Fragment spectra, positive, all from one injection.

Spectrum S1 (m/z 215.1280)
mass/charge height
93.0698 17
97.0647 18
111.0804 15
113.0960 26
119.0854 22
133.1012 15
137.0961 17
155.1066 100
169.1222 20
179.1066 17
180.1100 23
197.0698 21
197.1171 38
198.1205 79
Likely formula C11H18O4 ([M+H]+, ion C11H19O4+). Confidence 0.98. Elutes at 5.0 min.
Peak assignments: m/z 93.0698 C7H9+ (C4H10O4 lost); m/z 97.0647 C6H9O+ (C5H10O3 lost); m/z 111.0804 C7H11O+ (C4H8O3 lost); m/z 113.0960 C7H13O+ (C4H6O3 lost); m/z 119.0854 C9H11+ (C2H8O4 lost); m/z 137.0961 C9H13O+ (C2H6O3 lost); m/z 155.1066 C9H15O2+ (C2H4O2 lost); m/z 169.1222 C10H17O2+ (CH2O2 lost); m/z 179.1066 C11H15O2+ (2 H2O lost); m/z 197.1171 C11H17O3+ (H2O lost)

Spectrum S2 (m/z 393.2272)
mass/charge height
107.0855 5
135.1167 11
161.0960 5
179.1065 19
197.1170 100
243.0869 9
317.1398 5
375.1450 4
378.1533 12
Composition C22H33O6+; not identified further. Confidence 0.99. Elutes at 5.0 min.
Peak assignments: m/z 107.0855 C8H11+; m/z 135.1167 C10H15+; m/z 161.0960 C11H13O+; m/z 179.1065 C11H15O2+; m/z 197.1170 C11H17O3+ (C11H16O3 lost); m/z 243.0869 C11H15O6+ (C11H18 lost)

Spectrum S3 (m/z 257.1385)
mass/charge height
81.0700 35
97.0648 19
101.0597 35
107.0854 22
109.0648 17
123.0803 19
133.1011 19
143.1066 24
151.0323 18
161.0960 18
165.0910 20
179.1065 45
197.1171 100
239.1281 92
Composition C13H21O5+; not identified further. Confidence 0.98. Elutes at 5.0 min.
Peak assignments: m/z 81.0700 C6H9+ (C7H12O5 lost); m/z 97.0648 C6H9O+ (C7H12O4 lost); m/z 101.0597 C5H9O2+ (C8H12O3 lost); m/z 107.0854 C8H11+ (C5H10O5 lost); m/z 109.0648 C7H9O+ (C6H12O4 lost); m/z 123.0803 C8H11O+ (C5H10O4 lost); m/z 143.1066 C8H15O2+ (C5H6O3 lost); m/z 161.0960 C11H13O+ (C2H8O4 lost); m/z 165.0910 C10H13O2+ (C3H8O3 lost); m/z 179.1065 C11H15O2+ (C2H6O3 lost); m/z 197.1171 C11H17O3+ (C2H4O2 lost); m/z 239.1281 C13H19O4+ (H2O lost)

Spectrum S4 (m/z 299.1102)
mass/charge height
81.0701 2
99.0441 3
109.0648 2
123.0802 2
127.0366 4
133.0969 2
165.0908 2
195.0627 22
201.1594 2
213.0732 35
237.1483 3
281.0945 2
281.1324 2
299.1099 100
Likely formula C12H20O7 ([M+Na]+, ion C12H20NaO7+). Confidence 0.96. Elutes at 5.0 min.
Possible structures for C12H20O7 [M+Na]+ (probability): 49% 3R-[3R-(3R-Hydroxybutyryloxy)-butyryloxy)buteric acid, CC(O)CC(=O)OC(C)CC(=O)OC(C)CC(=O)O; 51% something else
Peak assignments: m/z 81.0701 C6H9+; m/z 99.0441 C5H7O2+; m/z 109.0648 C7H9O+ (C5H11NaO6 lost); m/z 123.0802 C8H11O+ (C4H9NaO6 lost); m/z 127.0366 C4H8NaO3+ (C8H12O4 lost); m/z 165.0908 C10H13O2+ (C2H7NaO5 lost); m/z 195.0627 C8H12NaO4+ (C4H8O3 lost); m/z 213.0732 C8H14NaO5+ (C4H6O2 lost); m/z 299.1099 precursor

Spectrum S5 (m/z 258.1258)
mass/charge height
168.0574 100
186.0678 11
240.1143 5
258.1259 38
Likely formula C13H20ClNO2 ([M+H]+, ion C13H21ClNO2+). Class: Benzene and substituted derivatives. Confidence 0.93. Elutes at 5.0 min.
Possible structures for C13H20ClNO2 [M+H]+ (probability): 14% CC(NC(C)(C)CO)C(O)c1ccc(Cl)cc1; 13% CC(NC(C)(C)CO)C(O)c1cccc(Cl)c1; 73% something else
Peak assignments: m/z 168.0574 C9H11ClN+ (C4H10O2 lost); m/z 186.0678 C9H13ClNO+ (C4H8O lost); m/z 240.1143 C13H19ClNO+ (H2O lost); m/z 258.1259 precursor

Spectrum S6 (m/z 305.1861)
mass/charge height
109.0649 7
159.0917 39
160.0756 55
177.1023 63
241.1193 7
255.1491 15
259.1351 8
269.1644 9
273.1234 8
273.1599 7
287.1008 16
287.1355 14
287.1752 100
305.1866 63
Likely formula C17H24N2O3 ([M+H]+, ion C17H25N2O3+). Class: Indoles and derivatives. Confidence 0.95. Elutes at 5.1 min.
Peak assignments: m/z 109.0649 C7H9O+ (C10H16N2O2 lost); m/z 159.0917 C10H11N2+ (C7H14O3 lost); m/z 160.0756 C10H10NO+ (C7H15NO2 lost); m/z 177.1023 C10H13N2O+ (C7H12O2 lost); m/z 255.1491 C16H19N2O+ (CH6O2 lost); m/z 269.1644 C17H21N2O+ (2 H2O lost); m/z 273.1599 C16H21N2O2+ (CH4O lost); m/z 287.1752 C17H23N2O2+ (H2O lost); m/z 305.1866 precursor

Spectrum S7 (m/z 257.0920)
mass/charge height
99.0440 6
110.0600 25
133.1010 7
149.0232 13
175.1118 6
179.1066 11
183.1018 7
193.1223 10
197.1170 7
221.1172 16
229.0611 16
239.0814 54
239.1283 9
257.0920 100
Likely formula C14H12N2O3 ([M+H]+, ion C14H13N2O3+). Class: Benzene and substituted derivatives. Confidence 0.98. Elutes at 5.0 min.
Peak assignments: m/z 99.0440 C5H7O2+ (C9H6N2O lost); m/z 110.0600 C6H8NO+ (C8H5NO2 lost); m/z 149.0232 C8H5O3+ (C6H8N2 lost); m/z 229.0611 C12H9N2O3+ (C2H4 lost); m/z 239.0814 C14H11N2O2+ (H2O lost); m/z 257.0920 precursor

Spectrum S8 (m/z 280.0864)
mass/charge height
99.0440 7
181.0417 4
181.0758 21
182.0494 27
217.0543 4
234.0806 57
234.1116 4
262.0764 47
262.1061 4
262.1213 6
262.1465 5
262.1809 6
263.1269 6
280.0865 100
Likely formula C11H13N5O2S ([M+H]+, ion C11H14N5O2S+). Class: Imidazopyrimidines. Confidence 0.93. Elutes at 5.1 min.
Possible structures for C11H13N5O2S [M+H]+ (probability): 22% CSc1nc(NCC=C(C)C(=O)O)c2[nH]cnc2n1 (in silico); 78% something else
Peak assignments: m/z 99.0440 C5H7O2+ (C6H7N5S lost); m/z 182.0494 C6H8N5S+ (C5H6O2 lost); m/z 217.0543 C10H9N4S+ (CH5NO2 lost); m/z 234.0806 C10H12N5S+ (CH2O2 lost); m/z 262.0764 C11H12N5OS+ (H2O lost); m/z 280.0865 precursor

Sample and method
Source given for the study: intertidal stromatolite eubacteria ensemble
Mass spectrometer: Q Exactive
Setting: stromatolite barrage pool
Material: pool water (dissolved organic matter)
Site: S8
Method: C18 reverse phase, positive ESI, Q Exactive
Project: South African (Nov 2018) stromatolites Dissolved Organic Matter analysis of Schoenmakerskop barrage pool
